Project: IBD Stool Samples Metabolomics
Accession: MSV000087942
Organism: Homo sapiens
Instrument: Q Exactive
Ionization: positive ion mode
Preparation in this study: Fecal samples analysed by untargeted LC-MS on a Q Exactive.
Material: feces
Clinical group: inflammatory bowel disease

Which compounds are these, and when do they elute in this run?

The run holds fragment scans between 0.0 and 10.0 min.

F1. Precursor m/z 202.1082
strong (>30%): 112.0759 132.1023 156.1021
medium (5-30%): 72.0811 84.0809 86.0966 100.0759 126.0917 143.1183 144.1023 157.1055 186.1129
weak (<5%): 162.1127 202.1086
Composition C9H16NO4+; not identified further. Likely class: Carboxylic acids and derivatives. RT 0.76 min.
Fragment ions: m/z 72.0811 C4H10N+; m/z 84.0809 C5H10N+; m/z 86.0966 C5H12N+; m/z 100.0759 C5H10NO+; m/z 112.0759 C6H10NO+ (C3H6O3 lost); m/z 126.0917 C7H12NO+ (C2H4O3 lost); m/z 132.1023 C6H14NO2+ (C3H2O2 lost); m/z 144.1023 C7H14NO2+ (C2H2O2 lost); m/z 156.1021 C8H14NO2+ (CH2O2 lost); m/z 202.1086 precursor

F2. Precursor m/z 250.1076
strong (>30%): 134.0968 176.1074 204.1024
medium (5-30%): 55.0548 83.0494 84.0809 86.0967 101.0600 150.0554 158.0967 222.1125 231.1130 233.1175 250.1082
Composition C13H16NO4+; not identified further. RT 1.16 min.
Fragment ions: m/z 55.0548 C4H7+; m/z 83.0494 C5H7O+; m/z 84.0809 C5H10N+; m/z 86.0967 C5H12N+; m/z 101.0600 C5H9O2+; m/z 134.0968 C9H12N+; m/z 150.0554 C8H8NO2+; m/z 158.0967 C11H12N+ (C2H4O4 lost); m/z 176.1074 C11H14NO+ (C2H2O3 lost); m/z 204.1024 C12H14NO2+ (CH2O2 lost); m/z 222.1125 C12H16NO3+ (CO lost); m/z 250.1082 precursor

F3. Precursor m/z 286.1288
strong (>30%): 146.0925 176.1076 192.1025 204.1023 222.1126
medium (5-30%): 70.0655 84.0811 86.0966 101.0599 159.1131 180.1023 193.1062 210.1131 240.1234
Ion C13H20NO6+, likely [M+H]+ of C13H19NO6; structure open. RT 1.18 min.
Fragment ions: m/z 70.0655 C4H8N+; m/z 84.0811 C5H10N+; m/z 86.0966 C5H12N+; m/z 101.0599 C5H9O2+; m/z 176.1076 C11H14NO+; m/z 180.1023 C10H14NO2+; m/z 192.1025 C11H14NO2+ (C2H6O4 lost); m/z 204.1023 C12H14NO2+ (CH6O4 lost); m/z 210.1131 C11H16NO3+ (C2H4O3 lost); m/z 222.1126 C12H16NO3+ (CH2O2 + H2O lost); m/z 240.1234 C12H18NO4+ (CH2O2 lost)

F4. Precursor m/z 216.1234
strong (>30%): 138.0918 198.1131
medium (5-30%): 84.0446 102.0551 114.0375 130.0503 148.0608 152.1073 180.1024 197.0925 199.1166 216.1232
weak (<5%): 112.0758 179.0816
Ion C10H18NO4+, likely [M+H]+ of C10H17NO4; structure open. RT 0.71 min.
Fragment ions: m/z 84.0446 C4H6NO+; m/z 102.0551 C4H8NO2+; m/z 112.0758 C6H10NO+; m/z 130.0503 C5H8NO3+ (C5H10O lost); m/z 138.0918 C8H12NO+ (C2H6O3 lost); m/z 148.0608 C5H10NO4+ (C5H8 lost); m/z 152.1073 C9H14NO+ (CH2O2 + H2O lost); m/z 180.1024 C10H14NO2+ (2 H2O lost); m/z 198.1131 C10H16NO3+ (H2O lost); m/z 216.1232 precursor
Structure candidates for C10H17NO4 [M+H]+, most likely first: 2-(cyclopentylamino)pentanedioic acid, O=C(O)CCC(NC1CCCC1)C(=O)O (19%); not listed (81%)

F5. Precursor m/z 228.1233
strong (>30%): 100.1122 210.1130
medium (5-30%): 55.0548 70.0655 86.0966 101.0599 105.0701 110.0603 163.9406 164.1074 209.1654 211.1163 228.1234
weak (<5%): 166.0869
Ion C11H18NO4+, likely [M+H]+ of C11H17NO4; structure open. RT 1.61 min.
Fragment ions: m/z 55.0548 C4H7+; m/z 70.0655 C4H8N+; m/z 86.0966 C5H12N+; m/z 100.1122 C6H14N+; m/z 101.0599 C5H9O2+; m/z 105.0701 C8H9+; m/z 110.0603 C6H8NO+; m/z 164.1074 C10H14NO+ (CH2O2 + H2O lost); m/z 166.0869 C9H12NO2+ (C2H6O2 lost); m/z 210.1130 C11H16NO3+ (H2O lost); m/z 228.1234 precursor

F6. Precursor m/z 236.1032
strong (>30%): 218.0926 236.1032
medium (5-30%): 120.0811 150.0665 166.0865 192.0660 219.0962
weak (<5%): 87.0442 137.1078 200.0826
Ion C11H14N3O3+, likely [M+H]+ of C11H13N3O3; structure open. RT 0.97 min.
Fragment ions: m/z 87.0442 C4H7O2+; m/z 120.0811 C8H10N+; m/z 150.0665 C7H8N3O+ (C4H6O2 lost); m/z 166.0865 C9H12NO2+ (C2H2N2O lost); m/z 192.0660 C10H10NO3+ (CH4N2 lost); m/z 200.0826 C11H10N3O+ (2 H2O lost); m/z 218.0926 C11H12N3O2+ (H2O lost); m/z 236.1032 precursor
Structure candidates for C11H13N3O3 [M+H]+, most likely first: 4-[(2-oxo-1,3-dihydrobenzimidazol-5-yl)amino]butanoic acid, O=C(O)CCCNc1ccc2[nH]c(=O)[nH]c2c1 (49%); not listed (51%)

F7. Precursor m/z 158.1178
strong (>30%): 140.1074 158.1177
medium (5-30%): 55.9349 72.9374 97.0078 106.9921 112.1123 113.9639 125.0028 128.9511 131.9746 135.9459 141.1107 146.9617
Composition C8H16NO2+; not identified further. RT 0.98 min.
Fragment ions: m/z 112.1123 C7H14N+ (CH2O2 lost); m/z 140.1074 C8H14NO+ (H2O lost); m/z 158.1177 precursor

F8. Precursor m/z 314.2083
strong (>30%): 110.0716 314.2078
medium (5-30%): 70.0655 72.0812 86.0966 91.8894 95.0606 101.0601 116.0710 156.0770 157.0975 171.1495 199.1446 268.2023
Composition C15H28N3O4+; not identified further. Likely class: Carboxylic acids and derivatives. RT 1.02 min.
Fragment ions: m/z 70.0655 C4H8N+; m/z 72.0812 C4H10N+; m/z 86.0966 C5H12N+; m/z 95.0606 C5H7N2+; m/z 101.0601 C5H9O2+; m/z 110.0716 C5H8N3+; m/z 116.0710 C5H10NO2+; m/z 156.0770 C6H10N3O2+; m/z 157.0975 C7H13N2O2+; m/z 171.1495 C9H19N2O+; m/z 199.1446 C10H19N2O2+; m/z 268.2023 C14H26N3O2+ (CH2O2 lost); m/z 314.2078 precursor

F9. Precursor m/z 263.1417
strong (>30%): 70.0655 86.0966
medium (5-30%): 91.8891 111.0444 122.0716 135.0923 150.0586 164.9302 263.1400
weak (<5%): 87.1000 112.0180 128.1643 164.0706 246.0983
Ion C11H23N2O3S+, likely [M+H]+ of C11H22N2O3S; structure open. Likely class: Carboxylic acids and derivatives. RT 1.27 min.
Fragment ions: m/z 70.0655 C4H8N+; m/z 86.0966 C5H12N+; m/z 111.0444 C6H7O2+; m/z 135.0923 C8H11N2+; m/z 150.0586 C5H12NO2S+; m/z 263.1400 precursor

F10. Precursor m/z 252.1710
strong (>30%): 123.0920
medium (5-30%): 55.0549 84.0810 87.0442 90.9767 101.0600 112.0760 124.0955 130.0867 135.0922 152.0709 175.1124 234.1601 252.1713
Composition C13H22N3O2+; not identified further. RT 1.31 min.
Fragment ions: m/z 55.0549 C4H7+; m/z 84.0810 C5H10N+; m/z 87.0442 C4H7O2+; m/z 101.0600 C5H9O2+; m/z 112.0760 C6H10NO+; m/z 123.0920 C7H11N2+; m/z 130.0867 C6H12NO2+; m/z 135.0922 C8H11N2+; m/z 152.0709 C8H10NO2+; m/z 175.1124 C12H15O+ (CH7N3O lost); m/z 234.1601 C13H20N3O+ (H2O lost); m/z 252.1713 precursor

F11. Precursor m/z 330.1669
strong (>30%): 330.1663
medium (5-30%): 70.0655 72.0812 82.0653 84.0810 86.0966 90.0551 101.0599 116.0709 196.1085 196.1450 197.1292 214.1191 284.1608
Tentative composition C14H24N3O6+. RT 0.55 min.
Fragment ions: m/z 70.0655 C4H8N+; m/z 72.0812 C4H10N+; m/z 82.0653 C5H8N+; m/z 84.0810 C5H10N+; m/z 86.0966 C5H12N+; m/z 90.0551 C3H8NO2+; m/z 101.0599 C5H9O2+; m/z 116.0709 C5H10NO2+; m/z 196.1085 C9H14N3O2+; m/z 196.1450 C10H18N3O+; m/z 197.1292 C10H17N2O2+; m/z 214.1191 C9H16N3O3+; m/z 284.1608 C13H22N3O4+ (CH2O2 lost); m/z 330.1663 precursor

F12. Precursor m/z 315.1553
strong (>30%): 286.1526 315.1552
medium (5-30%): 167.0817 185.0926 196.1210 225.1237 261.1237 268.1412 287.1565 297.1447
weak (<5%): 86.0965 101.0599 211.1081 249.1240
Tentative composition C14H23N2O6+. RT 0.67 min.
Fragment ions: m/z 86.0965 C5H12N+; m/z 101.0599 C5H9O2+; m/z 167.0817 C8H11N2O2+; m/z 185.0926 C8H13N2O3+; m/z 196.1210 C10H16N2O2+•; m/z 211.1081 C10H15N2O3+; m/z 225.1237 C11H17N2O3+ (C3H6O3 lost); m/z 249.1240 C13H17N2O3+ (CH6O3 lost); m/z 261.1237 C14H17N2O3+ (3 H2O lost); m/z 286.1526 C13H22N2O5+•; m/z 297.1447 C14H21N2O5+ (H2O lost); m/z 315.1552 precursor

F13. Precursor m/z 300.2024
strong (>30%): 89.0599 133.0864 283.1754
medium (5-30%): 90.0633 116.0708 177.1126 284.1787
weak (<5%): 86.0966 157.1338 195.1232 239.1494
[M+NH4]+ of C12H26O7: Hexaethylene glycol, OCCOCCOCCOCCOCCOCCO. Likely class: Organooxygen compounds. RT 1.85 min.
Fragment ions: m/z 89.0599 C4H9O2+; m/z 133.0864 C6H13O3+; m/z 195.1232 C8H19O5+; m/z 283.1754 C12H27O7+ (NH3 lost)
Structure candidates for C12H26O7 [M+NH4]+, most likely first: Hexaethylene glycol, OCCOCCOCCOCCOCCOCCO (93%); not listed (7%)

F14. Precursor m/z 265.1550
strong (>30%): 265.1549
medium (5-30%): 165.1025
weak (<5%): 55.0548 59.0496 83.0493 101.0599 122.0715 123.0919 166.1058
Composition C14H21N2O3+; not identified further. RT 0.70 min.
Fragment ions: m/z 55.0548 C4H7+; m/z 83.0493 C5H7O+; m/z 101.0599 C5H9O2+; m/z 165.1025 C9H13N2O+; m/z 265.1549 precursor

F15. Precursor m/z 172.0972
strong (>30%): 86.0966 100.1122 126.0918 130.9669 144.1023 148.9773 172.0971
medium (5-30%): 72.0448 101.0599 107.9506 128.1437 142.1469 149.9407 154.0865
Composition C8H14NO3+; not identified further. RT 0.57 min.
Fragment ions: m/z 72.0448 C3H6NO+; m/z 86.0966 C5H12N+ (C3H2O3 lost); m/z 100.1122 C6H14N+ (C2O3 lost); m/z 101.0599 C5H9O2+ (C3H5NO lost); m/z 126.0918 C7H12NO+ (CH2O2 lost); m/z 144.1023 C7H14NO2+ (CO lost); m/z 154.0865 C8H12NO2+ (H2O lost); m/z 172.0971 precursor

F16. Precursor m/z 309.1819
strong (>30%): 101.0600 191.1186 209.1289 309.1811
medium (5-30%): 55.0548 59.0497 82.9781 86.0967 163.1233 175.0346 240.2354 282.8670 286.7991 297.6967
Composition C16H25N2O4+; not identified further. RT 1.57 min.
Fragment ions: m/z 55.0548 C4H7+; m/z 59.0497 C3H7O+; m/z 86.0967 C5H12N+; m/z 101.0600 C5H9O2+; m/z 163.1233 C10H15N2+; m/z 191.1186 C11H15N2O+; m/z 209.1289 C11H17N2O2+; m/z 309.1811 precursor

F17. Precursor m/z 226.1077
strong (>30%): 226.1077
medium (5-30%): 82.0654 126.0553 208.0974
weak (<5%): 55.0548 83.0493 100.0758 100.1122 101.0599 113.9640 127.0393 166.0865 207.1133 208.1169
Composition C11H16NO4+; not identified further. RT 0.63 min.
Fragment ions: m/z 55.0548 C4H7+; m/z 82.0654 C5H8N+; m/z 83.0493 C5H7O+; m/z 100.0758 C5H10NO+; m/z 101.0599 C5H9O2+; m/z 126.0553 C6H8NO2+; m/z 127.0393 C6H7O3+ (C5H9NO lost); m/z 166.0865 C9H12NO2+ (C2H4O2 lost); m/z 208.0974 C11H14NO3+ (H2O lost); m/z 226.1077 precursor

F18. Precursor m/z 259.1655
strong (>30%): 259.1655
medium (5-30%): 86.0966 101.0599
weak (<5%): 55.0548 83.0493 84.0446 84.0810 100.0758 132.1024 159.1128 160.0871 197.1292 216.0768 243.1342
Composition C12H23N2O4+; not identified further. Likely class: Carboxylic acids and derivatives. RT 0.66 min.
Fragment ions: m/z 55.0548 C4H7+; m/z 83.0493 C5H7O+; m/z 84.0446 C4H6NO+; m/z 84.0810 C5H10N+; m/z 86.0966 C5H12N+; m/z 100.0758 C5H10NO+; m/z 101.0599 C5H9O2+; m/z 132.1024 C6H14NO2+; m/z 159.1128 C7H15N2O2+; m/z 197.1292 C10H17N2O2+ (C2H6O2 lost); m/z 243.1342 C11H19N2O4+ (CH4 lost); m/z 259.1655 precursor

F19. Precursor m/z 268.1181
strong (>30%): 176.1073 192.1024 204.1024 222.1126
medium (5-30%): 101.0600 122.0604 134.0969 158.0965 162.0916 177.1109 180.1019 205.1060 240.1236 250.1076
Composition C13H18NO5+; not identified further. RT 1.14 min.
Fragment ions: m/z 101.0600 C5H9O2+; m/z 122.0604 C7H8NO+; m/z 134.0969 C9H12N+; m/z 158.0965 C11H12N+; m/z 162.0916 C10H12NO+; m/z 176.1073 C11H14NO+ (C2H4O4 lost); m/z 180.1019 C10H14NO2+ (C3H4O3 lost); m/z 192.1024 C11H14NO2+ (C2H4O3 lost); m/z 204.1024 C12H14NO2+ (CH2O2 + H2O lost); m/z 222.1126 C12H16NO3+ (CH2O2 lost); m/z 240.1236 C12H18NO4+ (CO lost); m/z 250.1076 C13H16NO4+ (H2O lost)

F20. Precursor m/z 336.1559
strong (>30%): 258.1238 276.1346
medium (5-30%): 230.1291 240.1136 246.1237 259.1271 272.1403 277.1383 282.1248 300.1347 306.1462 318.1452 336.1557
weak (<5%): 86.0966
Ion C16H22N3O5+, likely [M+H]+ of C16H21N3O5; structure open. RT 1.21 min.
Fragment ions: m/z 86.0966 C5H12N+; m/z 230.1291 C13H16N3O+; m/z 240.1136 C14H14N3O+ (C2H8O4 lost); m/z 246.1237 C13H16N3O2+ (C3H6O3 lost); m/z 258.1238 C14H16N3O2+ (C2H6O3 lost); m/z 272.1403 C15H18N3O2+ (CH2O2 + H2O lost); m/z 276.1346 C14H18N3O3+ (C2H4O2 lost); m/z 282.1248 C16H16N3O2+ (3 H2O lost); m/z 300.1347 C16H18N3O3+ (2 H2O lost); m/z 306.1462 C15H20N3O4+ (CH2O lost); m/z 318.1452 C16H20N3O4+ (H2O lost); m/z 336.1557 precursor

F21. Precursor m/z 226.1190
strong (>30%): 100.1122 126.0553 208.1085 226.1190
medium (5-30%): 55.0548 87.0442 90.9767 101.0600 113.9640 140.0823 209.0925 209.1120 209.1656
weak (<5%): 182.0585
Ion C10H16N3O3+, likely [M+H]+ of C10H15N3O3; structure open. RT 1.10 min.
Fragment ions: m/z 55.0548 C4H7+; m/z 87.0442 C4H7O2+; m/z 100.1122 C6H14N+; m/z 101.0600 C5H9O2+; m/z 126.0553 C6H8NO2+; m/z 140.0823 C6H10N3O+ (C4H6O2 lost); m/z 208.1085 C10H14N3O2+ (H2O lost); m/z 209.0925 C10H13N2O3+ (NH3 lost); m/z 226.1190 precursor
Structure candidates for C10H15N3O3 [M+H]+, most likely first: O=C(O)CCCn1nc2n(c1=O)CCCC2 (7%); 4-[(4-methoxy-6-methylpyrimidin-2-yl)amino]butanoic acid, COc1cc(C)nc(NCCCC(=O)O)n1 (7%); not listed (86%)

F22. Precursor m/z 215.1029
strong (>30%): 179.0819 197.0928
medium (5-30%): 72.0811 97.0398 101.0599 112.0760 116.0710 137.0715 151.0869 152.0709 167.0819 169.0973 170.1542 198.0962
Ion C9H15N2O4+, likely [M+H]+ of C9H14N2O4; structure open. RT 0.66 min.
Fragment ions: m/z 72.0811 C4H10N+; m/z 97.0398 C4H5N2O+; m/z 101.0599 C5H9O2+; m/z 112.0760 C6H10NO+; m/z 116.0710 C5H10NO2+ (C4H5NO2 lost); m/z 137.0715 C7H9N2O+ (C2H6O3 lost); m/z 151.0869 C8H11N2O+ (CH2O2 + H2O lost); m/z 152.0709 C8H10NO2+ (CH5NO2 lost); m/z 167.0819 C8H11N2O2+ (CH4O2 lost); m/z 169.0973 C8H13N2O2+ (CH2O2 lost); m/z 179.0819 C9H11N2O2+ (2 H2O lost); m/z 197.0928 C9H13N2O3+ (H2O lost)
Structure candidates for C9H14N2O4 [M+H]+, most likely first: O=C(O)CCCC1OCC2NC(=O)NC21 (in silico) (9%); O=C1NC(O)C=CN1C1CCC(CO)O1 (4%); O=C(O)CCC1(C2CC2)NC(O)NC1=O (3%); not listed (84%)

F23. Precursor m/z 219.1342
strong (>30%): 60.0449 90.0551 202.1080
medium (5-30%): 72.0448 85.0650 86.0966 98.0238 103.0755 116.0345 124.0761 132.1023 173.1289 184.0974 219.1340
Ion C9H19N2O4+, likely [M+H]+ of C9H18N2O4; structure open. Likely class: Carboxylic acids and derivatives. RT 0.56 min.
Fragment ions: m/z 60.0449 C2H6NO+; m/z 72.0448 C3H6NO+; m/z 85.0650 C5H9O+; m/z 86.0966 C5H12N+; m/z 90.0551 C3H8NO2+; m/z 98.0238 C4H4NO2+; m/z 103.0755 C5H11O2+; m/z 116.0345 C4H6NO3+; m/z 124.0761 C7H10NO+ (C2H9NO3 lost); m/z 132.1023 C6H14NO2+ (C3H5NO2 lost); m/z 173.1289 C8H17N2O2+ (CH2O2 lost); m/z 184.0974 C9H14NO3+ (H2O + NH3 lost); m/z 202.1080 C9H16NO4+ (NH3 lost); m/z 219.1340 precursor
Structure candidates for C9H18N2O4 [M+H]+, most likely first: Pantothenamide, CC(C)(CO)C(O)C(=O)NCCC(N)=O (47%); CC(C)(CN)C(O)C(=O)NCCC(=O)O (4%); not listed (49%)

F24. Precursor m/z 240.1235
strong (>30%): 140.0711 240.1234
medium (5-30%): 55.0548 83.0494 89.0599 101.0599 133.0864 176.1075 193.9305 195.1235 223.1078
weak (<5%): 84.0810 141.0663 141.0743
Composition C12H18NO4+; not identified further. RT 1.28 min.
Fragment ions: m/z 55.0548 C4H7+; m/z 83.0494 C5H7O+; m/z 84.0810 C5H10N+; m/z 89.0599 C4H9O2+; m/z 101.0599 C5H9O2+; m/z 133.0864 C6H13O3+; m/z 140.0711 C7H10NO2+; m/z 176.1075 C11H14NO+ (CH2O2 + H2O lost); m/z 240.1234 precursor

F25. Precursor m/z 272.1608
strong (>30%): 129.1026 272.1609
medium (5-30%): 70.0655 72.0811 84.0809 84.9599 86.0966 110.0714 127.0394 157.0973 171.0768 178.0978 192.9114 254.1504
Ion C12H22N3O4+, likely [M+H]+ of C12H21N3O4; structure open. RT 0.72 min.
Fragment ions: m/z 70.0655 C4H8N+; m/z 72.0811 C4H10N+; m/z 84.0809 C5H10N+; m/z 86.0966 C5H12N+; m/z 110.0714 C5H8N3+; m/z 127.0394 C6H7O3+; m/z 129.1026 C6H13N2O+; m/z 157.0973 C7H13N2O2+; m/z 171.0768 C7H11N2O3+; m/z 178.0978 C9H12N3O+ (C3H10O3 lost); m/z 254.1504 C12H20N3O3+ (H2O lost); m/z 272.1609 precursor
Structure candidates for C12H21N3O4 [M+H]+, most likely first: Gly-Val-Pro, CC(C)C(NC(=O)CN)C(=O)N1CCCC1C(=O)O (6%); Val-Gly-Pro, CC(C)C(N)C(=O)NCC(=O)N1CCCC1C(=O)O (5%); not listed (89%)

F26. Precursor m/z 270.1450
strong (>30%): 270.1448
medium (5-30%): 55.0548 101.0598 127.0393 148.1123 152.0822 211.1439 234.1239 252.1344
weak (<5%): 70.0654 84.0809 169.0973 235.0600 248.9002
Tentative composition C12H20N3O4+. RT 0.75 min.
Fragment ions: m/z 55.0548 C4H7+; m/z 70.0654 C4H8N+; m/z 84.0809 C5H10N+; m/z 101.0598 C5H9O2+; m/z 127.0393 C6H7O3+; m/z 148.1123 C10H14N+; m/z 152.0822 C7H10N3O+; m/z 169.0973 C8H13N2O2+; m/z 211.1439 C11H19N2O2+ (CHNO2 lost); m/z 234.1239 C12H16N3O2+ (2 H2O lost); m/z 252.1344 C12H18N3O3+ (H2O lost); m/z 270.1448 precursor

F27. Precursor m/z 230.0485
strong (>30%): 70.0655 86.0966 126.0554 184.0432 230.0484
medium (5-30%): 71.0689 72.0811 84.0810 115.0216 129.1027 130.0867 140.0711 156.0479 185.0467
Ion C9H12NO4S+, likely [M+H]+ of C9H11NO4S; structure open. Likely class: Carboxylic acids and derivatives. RT 0.61 min.
Fragment ions: m/z 70.0655 C4H8N+; m/z 84.0810 C5H10N+; m/z 115.0216 C5H7OS+; m/z 126.0554 C6H8NO2+; m/z 130.0867 C6H12NO2+ (C3O2S lost); m/z 140.0711 C7H10NO2+ (C2H2O2S lost); m/z 156.0479 C7H10NOS+ (C2H2O3 lost); m/z 184.0432 C8H10NO2S+ (CH2O2 lost); m/z 230.0484 precursor
Structure candidates for C9H11NO4S [M+H]+, most likely first: CC1=C(C)C(=O)N(C(CS)C(=O)O)C1=O (in silico) (7%); CC1=C(O)C(=O)C2(C)SCC(C(=O)O)N12 (5%); not listed (88%)

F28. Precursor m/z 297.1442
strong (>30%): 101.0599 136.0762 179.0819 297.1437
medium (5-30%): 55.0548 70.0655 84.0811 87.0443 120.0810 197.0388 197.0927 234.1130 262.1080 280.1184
Best formula C14H20N2O5 as [M+H]+; not identified further. RT 0.61 min.
Fragment ions: m/z 55.0548 C4H7+; m/z 70.0655 C4H8N+; m/z 84.0811 C5H10N+; m/z 87.0443 C4H7O2+; m/z 101.0599 C5H9O2+; m/z 120.0810 C8H10N+; m/z 136.0762 C8H10NO+; m/z 179.0819 C9H11N2O2+; m/z 197.0927 C9H13N2O3+; m/z 234.1130 C13H16NO3+ (CH5NO2 lost); m/z 262.1080 C14H16NO4+ (H2O + NH3 lost); m/z 280.1184 C14H18NO5+ (NH3 lost); m/z 297.1437 precursor

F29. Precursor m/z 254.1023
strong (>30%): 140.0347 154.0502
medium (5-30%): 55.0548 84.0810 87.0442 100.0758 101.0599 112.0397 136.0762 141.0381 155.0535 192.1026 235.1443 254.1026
Composition C12H16NO5+; not identified further. RT 1.04 min.
Fragment ions: m/z 55.0548 C4H7+; m/z 84.0810 C5H10N+; m/z 87.0442 C4H7O2+; m/z 100.0758 C5H10NO+; m/z 101.0599 C5H9O2+; m/z 112.0397 C5H6NO2+; m/z 136.0762 C8H10NO+; m/z 140.0347 C6H6NO3+; m/z 154.0502 C7H8NO3+; m/z 192.1026 C11H14NO2+ (CH2O3 lost); m/z 254.1026 precursor

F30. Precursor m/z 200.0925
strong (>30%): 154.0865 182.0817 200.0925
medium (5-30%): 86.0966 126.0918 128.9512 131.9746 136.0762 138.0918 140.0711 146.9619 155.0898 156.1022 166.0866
Tentative composition C9H14NO4+. RT 0.56 min.
Fragment ions: m/z 86.0966 C5H12N+; m/z 126.0918 C7H12NO+ (C2H2O3 lost); m/z 136.0762 C8H10NO+ (CH2O2 + H2O lost); m/z 138.0918 C8H12NO+ (CH2O3 lost); m/z 140.0711 C7H10NO2+ (C2H4O2 lost); m/z 154.0865 C8H12NO2+ (CH2O2 lost); m/z 156.1022 C8H14NO2+ (CO2 lost); m/z 182.0817 C9H12NO3+ (H2O lost); m/z 200.0925 precursor

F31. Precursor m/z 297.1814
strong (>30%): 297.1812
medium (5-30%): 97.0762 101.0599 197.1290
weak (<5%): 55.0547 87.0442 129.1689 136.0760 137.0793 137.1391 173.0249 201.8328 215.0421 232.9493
Composition C15H25N2O4+; not identified further. RT 1.56 min.
Fragment ions: m/z 55.0547 C4H7+; m/z 87.0442 C4H7O2+; m/z 97.0762 C5H9N2+; m/z 101.0599 C5H9O2+; m/z 136.0760 C8H10NO+; m/z 197.1290 C10H17N2O2+; m/z 297.1812 precursor

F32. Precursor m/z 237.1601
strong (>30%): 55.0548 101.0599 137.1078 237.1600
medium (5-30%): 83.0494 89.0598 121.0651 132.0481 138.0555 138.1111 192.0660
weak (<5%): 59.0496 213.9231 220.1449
Composition C13H21N2O2+; not identified further. RT 0.74 min.
Fragment ions: m/z 55.0548 C4H7+; m/z 59.0496 C3H7O+; m/z 83.0494 C5H7O+; m/z 101.0599 C5H9O2+; m/z 121.0651 C8H9O+; m/z 137.1078 C8H13N2+; m/z 138.0555 C7H8NO2+ (C6H13N lost); m/z 237.1600 precursor
